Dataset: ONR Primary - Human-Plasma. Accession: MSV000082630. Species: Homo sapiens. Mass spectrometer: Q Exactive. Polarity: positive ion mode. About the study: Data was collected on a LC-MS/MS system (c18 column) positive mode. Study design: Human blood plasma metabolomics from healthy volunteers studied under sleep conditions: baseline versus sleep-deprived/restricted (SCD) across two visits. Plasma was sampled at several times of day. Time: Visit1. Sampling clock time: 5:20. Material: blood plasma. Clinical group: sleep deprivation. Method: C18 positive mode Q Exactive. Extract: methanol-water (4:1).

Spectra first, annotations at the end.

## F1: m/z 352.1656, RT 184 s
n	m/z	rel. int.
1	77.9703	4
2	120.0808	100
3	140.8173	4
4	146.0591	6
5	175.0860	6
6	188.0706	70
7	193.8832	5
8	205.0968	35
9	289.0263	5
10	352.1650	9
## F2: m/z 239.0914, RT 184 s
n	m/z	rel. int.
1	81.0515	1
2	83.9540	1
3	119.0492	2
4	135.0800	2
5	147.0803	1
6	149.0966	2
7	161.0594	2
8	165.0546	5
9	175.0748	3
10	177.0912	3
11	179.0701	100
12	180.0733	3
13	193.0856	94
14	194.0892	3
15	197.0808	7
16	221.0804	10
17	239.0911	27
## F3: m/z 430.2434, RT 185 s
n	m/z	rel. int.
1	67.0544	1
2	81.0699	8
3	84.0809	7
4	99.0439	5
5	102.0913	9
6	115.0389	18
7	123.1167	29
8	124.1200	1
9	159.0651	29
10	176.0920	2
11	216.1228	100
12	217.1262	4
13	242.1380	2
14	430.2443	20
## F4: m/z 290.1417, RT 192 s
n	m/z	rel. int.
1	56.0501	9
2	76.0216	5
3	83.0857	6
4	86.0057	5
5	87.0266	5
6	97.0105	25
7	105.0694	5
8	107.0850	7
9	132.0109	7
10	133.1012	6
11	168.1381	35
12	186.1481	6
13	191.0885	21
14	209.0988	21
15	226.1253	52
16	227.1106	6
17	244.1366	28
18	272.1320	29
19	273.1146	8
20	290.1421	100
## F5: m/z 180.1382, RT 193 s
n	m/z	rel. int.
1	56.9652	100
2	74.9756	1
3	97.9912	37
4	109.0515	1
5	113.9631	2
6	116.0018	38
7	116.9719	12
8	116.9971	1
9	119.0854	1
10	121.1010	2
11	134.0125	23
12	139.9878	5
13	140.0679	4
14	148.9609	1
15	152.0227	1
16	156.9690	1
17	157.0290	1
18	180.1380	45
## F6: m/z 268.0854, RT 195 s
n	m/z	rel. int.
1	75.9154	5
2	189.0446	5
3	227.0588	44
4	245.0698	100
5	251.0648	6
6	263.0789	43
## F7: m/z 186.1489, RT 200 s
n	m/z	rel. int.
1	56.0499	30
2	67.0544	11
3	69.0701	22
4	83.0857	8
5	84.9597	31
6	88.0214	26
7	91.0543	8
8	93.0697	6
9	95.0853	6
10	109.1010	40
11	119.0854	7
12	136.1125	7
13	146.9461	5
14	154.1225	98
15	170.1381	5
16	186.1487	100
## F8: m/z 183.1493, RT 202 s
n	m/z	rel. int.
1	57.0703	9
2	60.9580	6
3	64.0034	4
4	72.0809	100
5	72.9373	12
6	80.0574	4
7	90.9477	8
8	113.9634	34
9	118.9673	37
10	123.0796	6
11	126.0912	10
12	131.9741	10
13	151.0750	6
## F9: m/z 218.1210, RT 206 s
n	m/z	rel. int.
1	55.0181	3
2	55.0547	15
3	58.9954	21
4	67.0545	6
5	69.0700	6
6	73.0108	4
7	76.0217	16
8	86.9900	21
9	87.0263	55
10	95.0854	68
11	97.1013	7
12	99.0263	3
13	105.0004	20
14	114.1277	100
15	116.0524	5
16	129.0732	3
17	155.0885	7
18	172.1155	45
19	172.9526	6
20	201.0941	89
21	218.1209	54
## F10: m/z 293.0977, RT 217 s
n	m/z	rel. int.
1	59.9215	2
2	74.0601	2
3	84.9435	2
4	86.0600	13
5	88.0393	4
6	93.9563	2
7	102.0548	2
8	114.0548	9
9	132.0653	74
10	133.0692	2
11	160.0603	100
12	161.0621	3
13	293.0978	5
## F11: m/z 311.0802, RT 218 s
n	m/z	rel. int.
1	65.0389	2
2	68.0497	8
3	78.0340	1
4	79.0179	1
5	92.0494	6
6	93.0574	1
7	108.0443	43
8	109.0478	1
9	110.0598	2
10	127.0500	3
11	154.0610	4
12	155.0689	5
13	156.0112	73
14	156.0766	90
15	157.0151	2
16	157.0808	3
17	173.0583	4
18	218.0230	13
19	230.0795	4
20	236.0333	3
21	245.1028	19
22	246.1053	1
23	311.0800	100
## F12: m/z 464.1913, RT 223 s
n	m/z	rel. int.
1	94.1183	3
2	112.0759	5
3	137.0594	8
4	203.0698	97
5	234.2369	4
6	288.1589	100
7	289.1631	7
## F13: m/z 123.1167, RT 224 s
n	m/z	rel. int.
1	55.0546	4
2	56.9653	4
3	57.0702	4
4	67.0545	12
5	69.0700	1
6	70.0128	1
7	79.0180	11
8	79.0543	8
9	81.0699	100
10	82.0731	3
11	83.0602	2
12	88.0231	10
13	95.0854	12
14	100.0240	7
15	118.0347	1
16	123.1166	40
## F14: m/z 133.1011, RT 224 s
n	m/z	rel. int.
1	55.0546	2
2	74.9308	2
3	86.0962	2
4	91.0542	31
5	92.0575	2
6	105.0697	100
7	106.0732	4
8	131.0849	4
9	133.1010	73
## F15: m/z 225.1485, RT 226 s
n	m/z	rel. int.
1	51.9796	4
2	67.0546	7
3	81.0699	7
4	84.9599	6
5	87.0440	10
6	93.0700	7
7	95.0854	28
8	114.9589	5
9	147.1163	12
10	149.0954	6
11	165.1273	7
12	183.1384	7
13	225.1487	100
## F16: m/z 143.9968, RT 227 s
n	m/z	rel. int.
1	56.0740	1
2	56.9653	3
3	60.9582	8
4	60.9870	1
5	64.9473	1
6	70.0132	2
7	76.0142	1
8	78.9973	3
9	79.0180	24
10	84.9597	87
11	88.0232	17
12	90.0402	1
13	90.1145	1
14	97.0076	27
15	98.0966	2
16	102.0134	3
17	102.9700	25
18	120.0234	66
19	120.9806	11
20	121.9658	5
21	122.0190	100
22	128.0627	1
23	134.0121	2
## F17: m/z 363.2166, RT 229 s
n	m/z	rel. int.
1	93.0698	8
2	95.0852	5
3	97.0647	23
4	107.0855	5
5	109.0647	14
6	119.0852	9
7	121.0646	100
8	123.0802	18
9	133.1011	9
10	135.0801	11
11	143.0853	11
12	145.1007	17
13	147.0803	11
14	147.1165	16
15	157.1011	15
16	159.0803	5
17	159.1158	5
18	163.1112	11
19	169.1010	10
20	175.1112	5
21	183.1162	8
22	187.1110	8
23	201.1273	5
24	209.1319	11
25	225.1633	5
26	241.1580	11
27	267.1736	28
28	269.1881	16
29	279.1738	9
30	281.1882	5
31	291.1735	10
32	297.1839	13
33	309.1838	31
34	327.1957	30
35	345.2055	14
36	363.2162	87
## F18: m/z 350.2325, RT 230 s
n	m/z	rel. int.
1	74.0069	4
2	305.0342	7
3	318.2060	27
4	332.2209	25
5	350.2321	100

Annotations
F1 (352.1656): C20H21N3O3, seen as [M+H]+. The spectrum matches H-phe-trp-oh, NC(Cc1ccccc1)C(=O)NC(Cc1c[nH]c2ccccc12)C(=O)O (MSI level 2).
Peaks:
- 120.0808 C8H10N+ phenylalanine immonium
- 146.0591 C9H8NO+
- 175.0860 C10H11N2O+ (loss of C10H11NO2)
- 188.0706 C11H10NO2+ (piece *C(Cc1c[nH]c2ccccc12)C(=O)O)
- 205.0968 C11H13N2O2+ (piece *NC(Cc1c[nH]c2ccccc12)C(=O)O)
- 352.1650 C20H22N3O3+ (precursor)
F2 (239.0914): C12H15O5+; most likely C12H14O5 as [M+H]+. No structure assigned. (p = 0.79).
Peaks:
- 165.0546 C9H9O3+ (loss of C3H6O2)
- 179.0701 C10H11O3+ (loss of C2H4O2)
- 193.0856 C11H13O3+ (loss of CH2O2)
- 197.0808 C10H13O4+ (loss of C2H2O)
- 221.0804 C12H13O4+ (loss of H2O)
- 239.0911 C12H15O5+ (precursor)
Possible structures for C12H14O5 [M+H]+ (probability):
- 3-carboxy-4-methyl-5-propylene-2-furanpropanoic acid, CC=Cc1oc(CCC(=O)O)c(C(=O)O)c1C, p=0.22
- 3,4-dimethyl-5-carboxyethyl-2-furanacrylic acid, Cc1c(C=CC(=O)O)oc(CCC(=O)O)c1C, p=0.05
- other, p=0.73
F3 (430.2434): The ion is C21H36NO8+. Class: Carboxylic acids and derivatives. (p = 0.99).
Peaks:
- 81.0699 C6H9+
- 84.0809 C5H10N+
- 99.0439 C5H7O2+
- 102.0913 C5H12NO+
- 115.0389 C5H7O3+
- 123.1167 C9H15+
- 159.0651 C7H11O4+
- 216.1228 C10H18NO4+
- 430.2443 C21H36NO8+ (precursor)
F4 (290.1417): C13H24NO4S+; most likely C13H23NO4S as [M+H]+. No structure assigned.
Peaks:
- 56.0501 C3H6N+
- 76.0216 C2H6NS+
- 83.0857 C6H11+
- 86.0057 C3H4NS+
- 87.0266 C4H7S+
- 97.0105 C5H5S+ (loss of C8H19NO4)
- 105.0694 C8H9+ (loss of C5H15NO4S)
- 107.0850 C8H11+ (loss of C5H13NO4S)
- 132.0109 C4H6NO2S+ (loss of C9H18O2)
- 133.1012 C10H13+ (loss of C3H11NO4S)
- 168.1381 C10H18NO+ (loss of C3H6O3S)
- 186.1481 C10H20NO2+ (loss of C3H4O2S)
- 191.0885 C12H15S+ (loss of CH9NO4)
- 209.0988 C12H17OS+ (loss of CH7NO3)
- 226.1253 C12H20NOS+ (loss of CH2O2 + H2O)
- 227.1106 C12H19O2S+ (loss of CH5NO2)
- 244.1366 C12H22NO2S+ (loss of CH2O2)
- 272.1320 C13H22NO3S+ (loss of H2O)
- 273.1146 C13H21O4S+ (loss of NH3)
- 290.1421 C13H24NO4S+ (precursor)
Possible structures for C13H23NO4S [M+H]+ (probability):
- O=C(O)CCCCCCCCC1NC(C(=O)O)CS1 (in silico), p=0.18
- other, p=0.82
F5 (180.1382): No confident match or formula.
F6 (268.0854): Unknown.
F7 (186.1489): C10H20NO2+; most likely C10H19NO2 as [M+H]+. No structure assigned. (p = 0.94).
Peaks:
- 56.0499 C3H6N+ (loss of C7H14O2)
- 67.0544 C5H7+ (loss of C5H13NO2)
- 69.0701 C5H9+ (loss of C5H11NO2)
- 83.0857 C6H11+ (loss of C4H9NO2)
- 91.0543 C7H7+ (loss of C3H13NO2)
- 93.0697 C7H9+ (loss of C3H11NO2)
- 95.0853 C7H11+ (loss of C3H9NO2)
- 109.1010 C8H13+ (loss of C2H7NO2)
- 119.0854 C9H11+ (loss of CH9NO2)
- 136.1125 C9H14N+ (loss of CH6O2)
- 154.1225 C9H16NO+ (loss of CH4O)
- 186.1487 C10H20NO2+ (precursor)
Possible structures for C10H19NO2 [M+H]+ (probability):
- methyl 2-[1-(aminomethyl)cyclohexyl]acetate, COC(=O)CC1(CN)CCCCC1, p=0.50
- other, p=0.50
F8 (183.1493): The ion is C10H19N2O+. (p = 1.00).
Peaks:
- 57.0703 C4H9+ (loss of C6H10N2O)
- 72.0809 C4H10N+ (loss of C6H9NO)
- 123.0796 C8H11O+ (loss of C2H8N2)
- 126.0912 C7H12NO+ (loss of C3H7N)
F9 (218.1210): C10H20NO2S+; most likely C10H19NO2S as [M+H]+. No structure assigned.
Peaks:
- 55.0547 C4H7+ (loss of C6H13NO2S)
- 58.9954 C2H3S+ (loss of C8H17NO2)
- 67.0545 C5H7+ (loss of C5H13NO2S)
- 69.0700 C5H9+ (loss of C5H11NO2S)
- 76.0217 C2H6NS+ (loss of C8H14O2)
- 86.9900 C3H3OS+ (loss of C7H17NO)
- 87.0263 C4H7S+ (loss of C6H13NO2)
- 95.0854 C7H11+ (loss of C3H9NO2S)
- 97.1013 C7H13+ (loss of C3H7NO2S)
- 105.0004 C3H5O2S+ (loss of C7H15N)
- 114.1277 C7H16N+ (loss of C3H4O2S)
- 116.0524 C5H10NS+ (loss of C5H10O2)
- 155.0885 C9H15S+ (loss of CH5NO2)
- 172.1155 C9H18NS+ (loss of CH2O2)
- 201.0941 C10H17O2S+ (loss of NH3)
- 218.1209 C10H20NO2S+ (precursor)
Possible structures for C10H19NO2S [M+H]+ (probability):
- 2-hexyl-1,3-thiazolidine-4-carboxylic acid, CCCCCCC1NC(C(=O)O)CS1, p=0.38
- other, p=0.62
F10 (293.0977): [M+H]+ of EDTA (C10H16N2O8); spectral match. C(C(=O)O)N(CCN(CC(=O)O)CC(=O)O)CC(=O)O.
Peaks:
- 74.0601 C3H8NO+
- 86.0600 C4H8NO+
- 88.0393 C3H6NO2+
- 102.0548 C4H8NO2+ (loss of C6H9NO6)
- 114.0548 C5H8NO2+ (loss of C5H9NO6)
- 132.0653 C5H10NO3+ (loss of C5H7NO5)
- 160.0603 C6H10NO4+ (piece *CCN(CC(=O)O)CC(=O)O)
- 293.0978 C10H17N2O8+ (precursor)
F11 (311.0802): Putatively Sulfadimethoxine (C12H14N4O4S, [M+H]+): COc1cc(NS(=O)(=O)c2ccc(N)cc2)nc(OC)n1 The spectrum does not separate it from Sulfadoxine (COc1ncnc(NS(=O)(=O)c2ccc(N)cc2)c1OC).
Peaks:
- 65.0389 C5H5+
- 92.0494 C6H6N+
- 108.0443 C6H6NO+
- 110.0598 C6H8NO+
- 127.0500 C5H7N2O2+ (loss of C7H8N2O2S)
- 154.0610 C6H8N3O2+ (loss of C6H7NO2S)
- 156.0112 C6H6NO2S+ (loss of C6H9N3O2)
- 156.0766 C6H10N3O2+ (loss of C6H5NO2S)
- 218.0230 C6H8N3O4S+ (loss of C6H7N)
- 245.1028 C12H13N4O2+ (loss of H2O2S)
- 311.0800 C12H15N4O4S+ (precursor)
F12 (464.1913): C23H30NO9+; most likely C23H29NO9 as [M+H]+. No structure assigned. (p = 0.98).
Peaks:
- 112.0759 C6H10NO+
- 137.0594 C8H9O2+
- 203.0698 C12H11O3+
- 288.1589 C17H22NO3+ (loss of C6H8O6)
Possible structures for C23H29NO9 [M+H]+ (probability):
- COc1cc(C=CC=CC(=O)N2CCCCC2)ccc1OC1OC(C(=O)O)C(O)C(O)C1O (in silico), p=0.21
- COc1ccc(C=CC=CC(=O)N2CCCCC2)cc1OC1OC(C(=O)O)C(O)C(O)C1O (in silico), p=0.03
- other, p=0.76
F13 (123.1167): The ion is C9H15+.
Peaks:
- 67.0545 C5H7+ (loss of C4H8)
- 79.0543 C6H7+ (loss of C3H8)
- 81.0699 C6H9+ (loss of C3H6)
- 95.0854 C7H11+ (loss of C2H4)
- 123.1166 C9H15+ (precursor)
F14 (133.1011): The ion is C10H13+. (p = 1.00).
Peaks:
- 91.0542 C7H7+ (loss of C3H6)
- 105.0697 C8H9+ (loss of C2H4)
- 133.1010 C10H13+ (precursor)
F15 (225.1485): The ion is C13H21O3+. (p = 0.99).
Peaks:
- 67.0546 C5H7+ (loss of C8H14O3)
- 81.0699 C6H9+ (loss of C7H12O3)
- 87.0440 C4H7O2+ (loss of C9H14O)
- 93.0700 C7H9+ (loss of C6H12O3)
- 95.0854 C7H11+ (loss of C6H10O3)
- 147.1163 C11H15+ (loss of C2H6O3)
- 149.0954 C10H13O+ (loss of C3H8O2)
- 165.1273 C11H17O+ (loss of C2H4O2)
- 183.1384 C11H19O2+ (loss of C2H2O)
- 225.1487 C13H21O3+ (precursor)
Possible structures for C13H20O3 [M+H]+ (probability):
- CC(=O)OC=CC12OC1(C)CCCC2(C)C, p=0.11
- CCCC1CC(C=COC(C)=O)C=CC1O, p=0.04
- (3-hydroxy-1-adamantyl)methyl acetate, CC(=O)OCC12CC3CC(CC(O)(C3)C1)C2, p=0.03
- CC(=O)C=CC12CC(O)CC(C)(C)C1(C)O2, p=0.03
- other, p=0.79
F16 (143.9968): Unassigned.
F17 (363.2166): [M+H]+, C21H30O5, CC12CCC(=O)C=C1CCC1C2C(O)CC2(C)C1CCC2(O)C(=O)CO, Hydrocortisone [level 2].
Peaks:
- 93.0698 C7H9+
- 97.0647 C6H9O+
- 109.0647 C7H9O+
- 119.0852 C9H11+
- 121.0646 C8H9O+
- 123.0802 C8H11O+
- 135.0801 C9H11O+
- 143.0853 C11H11+
- 145.1007 C11H13+
- 147.0803 C10H11O+
- 147.1165 C11H15+
- 157.1011 C12H13+
- 159.0803 C11H11O+
- 159.1158 C12H15+
- 163.1112 C11H15O+
- 169.1010 C13H13+ (loss of C8H18O5)
- 175.1112 C12H15O+ (loss of C9H16O4)
- 183.1162 C14H15+ (loss of C7H16O5)
- 187.1110 C13H15O+ (loss of C8H16O4)
- 201.1273 C14H17O+ (loss of C7H14O4)
- 241.1580 C17H21O+ (loss of C4H10O4)
- 267.1736 C19H23O+ (loss of C2H8O4)
- 279.1738 C20H23O+ (loss of CH8O4)
- 291.1735 C21H23O+ (loss of H8O4)
- 297.1839 C20H25O2+ (loss of CH6O3)
- 309.1838 C21H25O2+ (loss of 3 H2O)
- 327.1957 C21H27O3+ (loss of 2 H2O)
- 345.2055 C21H29O4+ (loss of H2O)
- 363.2162 C21H31O5+ (precursor)
F18 (350.2325): The ion is C20H32NO4+.
Peaks:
- 318.2060 C19H28NO3+ (loss of CH4O)
- 332.2209 C20H30NO3+ (loss of H2O)
- 350.2321 C20H32NO4+ (precursor)
